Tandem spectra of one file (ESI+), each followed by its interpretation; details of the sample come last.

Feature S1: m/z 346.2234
60.081,18 (C3H10N+)|67.055,11 (C5H7+)|81.070,9 (C6H9+)|85.029,55 (C4H5O2+)|87.026,8|97.101,10 (C7H13+)|107.086,14 (C8H11+)|121.101,8 (C9H13+)|125.096,24 (C8H13O+)|143.107,7 (C8H15O2+)
151.076,9 (C9H11O2+)|164.071,7 (C9H10NO2+)|167.107,10 (C10H15O2+)|182.081,7 (C9H12NO3+)|226.087,8|241.097,11|268.097,7|269.093,8|269.138,13 (C14H21O5+)|287.101,15
301.118,11|346.223,100 (C17H32NO6+ precursor)
Annotation: Lipid: CAR 10:1;O2 (C17H31NO6, [M+H]+). It comes off at 2.1 min.

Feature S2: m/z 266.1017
84.045,28 (C4H6NO+)|91.054,33 (C7H7+ benzyl/tropylium)|102.055,17 (C4H8NO2+)|129.066,4|130.050,100 (C5H8NO3+)|131.054,4|136.076,4|147.077,3|148.061,26 (C5H10NO4+ (piece *NC(CCC(=O)O)C(=O)O))
Annotation: Neutral formula C13H15NO5 ([M+H]+); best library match N-Phenylacetylglutamic acid, SMILES O=C(O)CCC(NC(=O)Cc1ccccc1)C(=O)O. It comes off at 2.1 min.

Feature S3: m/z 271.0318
92.050,19 (C6H6N+ (piece *c1ccc(N)cc1))|108.045,34 (C6H6NO+)|110.060,3 (C6H8NO+)|116.028,3 (C3H6N3S+)|156.012,100 (C6H6NO2S+ (piece *S(=O)(=O)c1ccc(N)cc1))|271.032,10 (C9H11N4O2S2+ precursor)
Annotation: [M+H]+, C9H10N4O2S2, Cc1nnc(NS(=O)(=O)c2ccc(N)cc2)s1, sulfamethizole [level 2]. It comes off at 2.1 min.

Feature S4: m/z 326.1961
60.081,11 (C3H10N+)|79.055,6 (C6H7+)|84.045,6 (C4H6NO+)|84.081,14 (C5H10N+)|85.029,100 (C4H5O2+)|91.054,8 (C7H7+)|93.070,5 (C7H9+)|100.076,9 (C5H10NO+)|105.070,8 (C8H9+)|107.049,7 (C7H7O+)
119.086,25 (C9H11+)|123.081,9 (C8H11O+)|127.123,10|130.050,10 (C5H8NO3+)|135.081,6 (C9H11O+)|137.096,10 (C9H13O+)|144.102,4 (C7H14NO2+)|147.081,26 (C10H11O+)|163.076,6 (C10H11O2+)|165.091,14 (C10H13O2+)
169.134,5|326.196,50 (C17H28NO5+ precursor)
Annotation: acylcarnitine; CAR 10:3;O; C17H27NO5; [M+H]+. It comes off at 2.1 min.

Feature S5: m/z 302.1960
60.081,13 (C3H10N+)|81.070,49 (C6H9+)|85.029,17 (C4H5O2+)|99.081,100 (C6H11O+)|141.019,3|141.091,4|144.102,4|145.050,4|159.092,3|159.102,5 (C8H15O3+)
243.123,11 (C12H19O5+)|302.196,87 (C15H28NO5+ precursor)
Annotation: Ion C15H28NO5+, likely [M+H]+ of C15H27NO5; structure open. Confidence 0.94. It comes off at 2.1 min.
Structure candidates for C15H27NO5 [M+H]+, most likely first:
  CC1CCCC(CC(=O)OC(CC(=O)[O-])C[N+](C)(C)C)O1 (in silico), p=12%
  CCC1CCC(CC(=O)OC(CC(=O)[O-])C[N+](C)(C)C)O1 (in silico), p=3%
  not listed, p=85%

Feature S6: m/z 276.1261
79.054,4 (C6H7+)|91.054,10 (C7H7+)|93.070,26 (C7H9+)|107.049,8 (C7H7O+)|107.086,7 (C8H11+)|117.070,17 (C9H9+)|121.065,27 (C8H9O+)|135.081,83 (C9H11O+)|136.084,4|145.065,6 (C10H9O+)
153.091,19 (C9H13O2+)|163.076,100 (C10H11O2+)|164.079,5|181.086,88 (C10H13O3+)|182.090,4|199.097,49 (C10H15O4+)|213.058,4|241.088,4|259.100,53 (C12H19O4S+)|260.104,3
276.126,11 (C12H22NO4S+ precursor)
Annotation: Composition C12H22NO4S+; not identified further. Confidence 0.99. It comes off at 2.1 min.

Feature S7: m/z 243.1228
69.070,50 (C5H9+)|79.055,14 (C6H7+)|81.034,12 (C5H5O+)|91.054,13 (C7H7+)|97.065,21 (C6H9O+)|109.029,29 (C6H5O2+)|117.070,9 (C9H9+)|119.086,34 (C9H11+)|125.060,100 (C7H9O2+)|130.050,17
133.101,21 (C10H13+)|137.096,15 (C9H13O+)|143.071,62 (C7H11O3+)|147.081,17 (C10H11O+)|161.096,49 (C11H13O+)|165.091,34 (C10H13O2+)|179.107,29 (C11H15O2+)|183.102,24 (C10H15O3+)|189.091,29 (C12H13O2+)|207.102,29 (C12H15O3+)
225.113,81 (C12H17O4+)|243.123,22 (C12H19O5+ precursor)
Annotation: Composition C12H19O5+; not identified further. Confidence 1.00. It comes off at 2.1 min.

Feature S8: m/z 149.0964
55.018,15 (C3H3O+)|67.055,4 (C5H7+)|79.055,43 (C6H7+)|84.045,34|85.048,5|91.054,10 (C7H7+)|93.070,59 (C7H9+)|94.073,3|95.049,6 (C6H7O+)|102.055,10
103.054,3 (C8H7+)|105.034,2|105.070,21 (C8H9+)|107.049,19 (C7H7O+)|107.086,45 (C8H11+)|121.065,5 (C8H9O+)|121.101,26 (C9H13+)|130.050,7|131.049,6|131.086,16 (C10H11+)
132.045,4|149.096,100 (C10H13O+ precursor)
Annotation: Composition C10H13O+; not identified further. Confidence 1.00. It comes off at 2.1 min.

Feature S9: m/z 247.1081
83.061,9 (C4H7N2+)|84.045,80 (C4H6NO+)|85.029,4|91.054,100 (C7H7+)|93.070,3|95.086,4|97.101,4|101.071,7 (C4H9N2O+)|102.055,17|119.086,4
129.066,61 (C5H9N2O2+)|130.050,27|133.101,5|136.076,83 (C8H10NO+)|137.096,5|169.122,4
Annotation: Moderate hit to Antineoplaston A10, O=C1CCC(NC(=O)Cc2ccccc2)C(=O)N1; C13H14N2O3 as [M+H]+. The formula is firmer than the structure. It comes off at 2.1 min.

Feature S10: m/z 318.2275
60.081,15 (C3H10N+)|69.070,11 (C5H9+)|77.006,23|85.029,100 (C4H5O2+)|94.032,26|109.101,4|111.117,14 (C8H15+)|139.112,26 (C9H15O+)|144.102,4|171.065,5 (C8H11O4+)
241.144,31 (C13H21O4+)|318.227,77 (C16H32NO5+ precursor)
Annotation: Fragments are those of a acylcarnitine. Mass fits CAR 9:0;O, C16H31NO5, as [M+H]+. It comes off at 2.1 min.

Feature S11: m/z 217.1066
79.054,11 (C6H7+)|91.054,19 (C7H7+)|93.070,52 (C7H9+)|95.049,8 (C6H7O+)|95.086,9 (C7H11+)|97.065,16 (C6H9O+)|102.055,10|107.049,12 (C7H7O+)|107.086,15 (C8H11+)|117.070,24 (C9H9+)
121.065,23 (C8H9O+)|125.096,8 (C8H13O+)|135.081,84 (C9H11O+)|137.060,8 (C8H9O2+)|139.075,85 (C8H11O2+)|145.065,9 (C10H9O+)|153.091,23 (C9H13O2+)|155.070,100 (C8H11O3+)|157.086,54 (C8H13O3+)|163.076,53 (C10H11O2+)
181.086,29 (C10H13O3+)|199.097,57 (C10H15O4+)
Annotation: Ion C10H17O5+, likely [M+H]+ of C10H16O5; structure open. Confidence 0.94. It comes off at 2.1 min.

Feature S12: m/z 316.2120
60.081,17 (C3H10N+)|67.055,3|71.049,7 (C4H7O+)|85.029,59 (C4H5O2+)|95.086,5 (C7H11+)|109.101,94 (C8H13+)|110.105,4|127.112,38 (C8H15O+)|137.096,11 (C9H13O+)|144.102,6 (C7H14NO2+)
155.107,26 (C9H15O2+)|173.117,13 (C9H17O3+)|239.128,3|257.138,5 (C13H21O5+)|316.212,100 (C16H30NO5+ precursor)
Annotation: CAR 9:1;O, C16H29NO5, [M+H]+; acylcarnitine by its class-specific fragments. It comes off at 2.1 min.

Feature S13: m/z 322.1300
93.070,10 (C7H9+)|95.086,22 (C7H11+)|99.081,10 (C6H11O+)|109.101,11 (C8H13+)|119.086,63 (C9H11+)|120.081,60 (C8H10N+)|136.076,10 (C8H10NO+)|137.096,100 (C9H13O+)|147.081,15 (C10H11O+)|155.107,17 (C9H15O2+)
165.091,50 (C10H13O2+)|166.086,31 (C9H12NO2+)|173.063,12 (C8H13O2S+)|183.102,35 (C10H15O3+)|201.112,50 (C10H17O4+)|215.074,32 (C10H15O3S+)|240.105,18 (C12H18NO2S+)|259.104,13 (C11H17NO6+•)|276.126,15 (C12H22NO4S+)|286.110,22 (C13H20NO4S+)
305.105,29 (C13H21O6S+)|322.132,29 (C13H24NO6S+ precursor)
Annotation: Ion C13H24NO6S+, likely [M+H]+ of C13H23NO6S; structure open. Confidence 0.99. It comes off at 2.2 min.
Structure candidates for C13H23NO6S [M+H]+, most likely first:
  NC(CSC(CCCCCCC(=O)O)CC(=O)O)C(=O)O (in silico), p=13%
  not listed, p=87%

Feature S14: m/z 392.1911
67.055,6 (C5H7+)|83.086,6 (C6H11+)|85.029,16 (C4H5O2+)|93.070,10 (C7H9+)|113.060,12 (C6H9O2+)|119.086,6 (C9H11+)|122.027,6|126.091,14 (C7H12NO+)|131.070,11 (C6H11O3+)|135.081,49 (C9H11O+)
139.075,24 (C8H11O2+)|141.018,9 (C6H5O4+)|149.023,11 (C8H5O3+)|153.091,42 (C9H13O2+)|163.076,14 (C10H11O2+)|180.138,22 (C11H18NO+)|181.086,77 (C10H13O3+)|198.149,7 (C11H20NO2+)|199.097,39 (C10H15O4+)|216.160,100 (C11H22NO3+)
374.182,7 (C17H28NO8+)|392.191,10 (C17H30NO9+ precursor)
Annotation: Best ion formula, uncertain: C17H30NO9+. Confidence 0.74. It comes off at 2.2 min.

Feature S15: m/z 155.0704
55.018,75 (C3H3O+)|55.055,12 (C4H7+)|67.055,33 (C5H7+)|79.055,24 (C6H7+)|81.070,96 (C6H9+)|83.049,11 (C5H7O+)|85.065,18 (C5H9O+)|91.054,32 (C7H7+)|92.050,14|93.070,33 (C7H9+)
95.049,42 (C6H7O+)|95.086,48|108.045,18|109.065,100 (C7H9O+)|109.101,29|110.071,30|111.044,34 (C6H7O2+)|119.049,15 (C8H7O+)|127.075,11 (C7H11O2+)|137.060,65 (C8H9O2+)
137.096,13|155.070,45 (C8H11O3+ precursor)
Annotation: Composition C8H11O3+; not identified further. Confidence 0.99. Co-elutes with S11, which gives this ion as a fragment: possibly formed in the source. It comes off at 2.2 min.

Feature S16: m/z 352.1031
72.081,6 (C4H10N+)|81.070,4 (C6H9+)|85.029,10 (C4H5O2+)|99.081,10 (C6H11O+)|120.081,6 (C8H10N+)|130.065,100 (C9H8N+)|131.069,4|141.018,10 (C6H5O4+)|141.091,4 (C8H13O2+)|144.081,8 (C10H10N+)
159.102,7|159.113,26|170.060,5 (C11H8NO+)|172.076,27 (C11H10NO+)|174.055,6 (C10H8NO2+)|175.059,8|176.071,77 (C10H10NO2+)|187.108,5|188.071,4|218.082,12 (C12H12NO3+)
288.086,6 (C15H14NO5+)|316.082,7 (C16H14NO6+)
Annotation: Ion C16H18NO8+, likely [M+H]+ of C16H17NO8; structure open. Confidence 0.99. It comes off at 2.2 min.
Structure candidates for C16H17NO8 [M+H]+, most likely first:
  O=C(O)Cc1cn(C2OC(C(=O)O)C(O)C(O)C2O)c2ccccc12 (in silico), p=19%
  Indolylacetylglucuronide, O=C(Cc1c[nH]c2ccccc12)OC1OC(C(=O)O)C(O)C(O)C1O, p=4%
  not listed, p=77%

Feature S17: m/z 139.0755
55.018,56 (C3H3O+)|55.055,24 (C4H7+)|56.965,30|57.034,6 (C3H5O+)|67.055,17 (C5H7+)|69.034,4 (C4H5O+)|69.070,28 (C5H9+)|79.055,36 (C6H7+)|81.070,13 (C6H9+)|82.074,5
83.049,7 (C5H7O+)|83.086,29 (C6H11+)|91.054,14 (C7H7+)|93.070,63 (C7H9+)|95.049,36 (C6H7O+)|95.086,40 (C7H11+)|97.029,5 (C5H5O2+)|97.065,100 (C6H9O+)|111.081,37 (C7H11O+)|121.065,16 (C8H9O+)
121.101,15|139.076,54 (C8H11O2+ precursor)
Annotation: Composition C8H11O2+; not identified further. Confidence 1.00. May be an in-source fragment of S11. It comes off at 2.2 min.

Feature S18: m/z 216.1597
55.055,9 (C4H7+)|81.070,3 (C6H9+)|82.065,6 (C5H8N+)|83.086,19 (C6H11+)|86.097,4 (C5H12N+)|93.070,3 (C7H9+)|95.086,9 (C7H11+)|107.086,2|110.097,2|126.091,36 (C7H12NO+)
135.081,3 (C9H11O+)|135.117,2|137.133,7 (C10H17+)|152.144,15 (C10H18N+)|155.070,2|170.118,4 (C9H16NO2+)|180.139,64 (C11H18NO+)|181.142,3|198.149,8 (C11H20NO2+)|216.160,100 (C11H22NO3+ precursor)
Annotation: Composition C11H22NO3+; not identified further. Confidence 1.00. It comes off at 2.2 min.

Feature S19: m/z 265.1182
83.061,4 (C4H7N2+)|84.045,20 (C4H6NO+)|91.054,17 (C7H7+ benzyl/tropylium)|101.071,3 (C4H9N2O+)|102.055,3 (C4H8NO2+)|129.066,12 (C5H9N2O2+)|130.050,100 (C5H8NO3+ (piece *C(CCC(N)=O)C(=O)O))|136.076,14 (C8H10NO+ (piece *NC(=O)Cc1ccccc1))|137.096,4|147.077,11 (C5H11N2O3+ (piece *NC(CCC(N)=O)C(=O)O))
Annotation: Neutral formula C13H16N2O4 ([M+H]+); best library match Phenylacetylglutamine, SMILES NC(=O)CCC(NC(=O)Cc1ccccc1)C(=O)O. Belongs to Carboxylic acids and derivatives. It comes off at 2.2 min.

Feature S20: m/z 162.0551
91.054,5 (C7H7+)|105.034,16|116.050,6 (C8H6N+)|118.065,100 (C8H8N+)|119.069,5|134.060,5 (C8H8NO+)|144.045,15 (C9H6NO+)|162.055,60 (C9H8NO2+ precursor)
Annotation: Level 2: Indole-3-carboxylic acid | C9H7NO2 | [M+H]+ | c1(C(=O)O)c[nH]c2ccccc12. Compound class: Organoheterocyclic compounds / Indoles and derivatives. It comes off at 2.2 min.

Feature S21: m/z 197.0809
79.054,8 (C6H7+)|81.070,7 (C6H9+)|85.029,44 (C4H5O2+)|91.054,16 (C7H7+)|95.049,8 (C6H7O+)|95.086,6 (C7H11+)|105.070,36 (C8H9+)|107.049,8 (C7H7O+)|109.065,17 (C7H9O+)|119.049,6 (C8H7O+)
121.029,100 (C7H5O2+)|122.032,16|123.080,10 (C8H11O+)|133.065,36 (C9H9O+)|137.060,67 (C8H9O2+)|150.008,5|151.076,36 (C9H11O2+)|153.055,7 (C8H9O3+)|155.071,6 (C8H11O3+)|161.060,6 (C10H9O2+)
179.070,7 (C10H11O3+)|197.081,5 (C10H13O4+ precursor)
Annotation: Composition C10H13O4+; not identified further. Confidence 1.00. It comes off at 2.2 min.

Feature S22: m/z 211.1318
69.070,13 (C5H9+)|81.070,15 (C6H9+)|83.086,14 (C6H11+)|84.045,15|91.054,23 (C7H7+)|93.070,25 (C7H9+)|105.070,23 (C8H9+)|107.086,15 (C8H11+)|109.065,17 (C7H9O+)|119.086,21 (C9H11+)
128.107,15|133.101,100 (C10H13+)|135.044,45|135.081,14 (C9H11O+)|147.117,41 (C11H15+)|151.076,15 (C9H11O2+)|151.112,51 (C10H15O+)|155.071,13 (C8H11O3+)|166.123,13|175.112,39 (C12H15O+)
193.122,44 (C12H17O2+)|211.133,18 (C12H19O3+ precursor)
Annotation: Composition C12H19O3+; not identified further. Confidence 1.00. It comes off at 2.2 min.

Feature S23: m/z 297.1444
84.081,13 (C5H10N+)|85.029,30 (C4H5O2+)|130.050,7 (C5H8NO3+)|130.086,5 (C6H12NO2+)|134.097,100 (C9H12N+)|146.097,7 (C10H12N+)|150.092,30 (C9H12NO+)|151.076,7 (C9H11O2+)|174.092,5 (C11H12NO+)|191.118,6 (C11H15N2O+)
192.102,85 (C11H14NO2+)|193.106,5|197.129,24 (C10H17N2O2+)|209.128,13 (C11H17N2O2+)|213.124,8 (C10H17N2O3+)|237.124,7 (C12H17N2O3+)|239.139,41 (C12H19N2O3+)|251.139,13 (C13H19N2O3+)|255.134,41 (C12H19N2O4+)|278.150,6
279.132,7|297.145,13 (C14H21N2O5+ precursor)
Annotation: Ion C14H21N2O5+, likely [M+H]+ of C14H20N2O5; structure open. Class: Carboxylic acids and derivatives. Confidence 0.88. It comes off at 2.2 min.

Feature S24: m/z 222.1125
79.055,8 (C6H7+)|91.054,51 (C7H7+)|93.070,10 (C7H9+)|103.054,12 (C8H7+)|105.034,31 (C7H5O+)|105.070,12 (C8H9+)|107.049,10 (C7H7O+)|117.070,12 (C9H9+)|119.086,100 (C9H11+)|121.065,7 (C8H9O+)
129.070,7 (C10H9+)|131.049,8 (C9H7O+)|133.065,10 (C9H9O+)|147.044,39 (C9H7O2+)|147.081,76 (C10H11O+)|149.024,12 (C8H5O3+)|159.081,7 (C11H11O+)|163.076,21 (C10H11O2+)|177.091,13 (C11H13O2+)|181.072,9
193.086,9 (C11H13O3+)|222.113,12 (C12H16NO3+ precursor)
Annotation: Composition C12H16NO3+; not identified further. Class: Carboxylic acids and derivatives. Confidence 1.00. It comes off at 2.3 min.

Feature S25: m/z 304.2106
60.081,14 (C3H10N+)|83.086,7 (C6H11+)|85.029,100 (C4H5O2+)|86.097,45 (C5H12N+)|97.101,8 (C7H13+)|101.096,6 (C6H13O+)|102.055,59 (C4H8NO2+)|103.058,6|123.053,4|125.096,17 (C8H13O+)
130.051,12 (C5H8NO3+)|130.065,53 (C9H8N+)|132.102,11 (C6H14NO2+)|143.107,11 (C8H15O2+)|144.066,30 (C6H10NO3+)|144.102,5 (C7H14NO2+)|145.050,16 (C6H9O4+)|172.061,15|176.071,6|259.111,8
288.084,5|304.212,67 (C15H30NO5+ precursor)
Annotation: CAR 8:0;O, C15H29NO5, [M+H]+; acylcarnitine by its class-specific fragments. It comes off at 2.3 min.

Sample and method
Species: Homo sapiens
MS platform: Q Exactive
Material: urine
Clinical group: healthy
Method: C18 positive ESI, Q Exactive
Extract: methanol
Project: Amerindians UrbanizationGradient
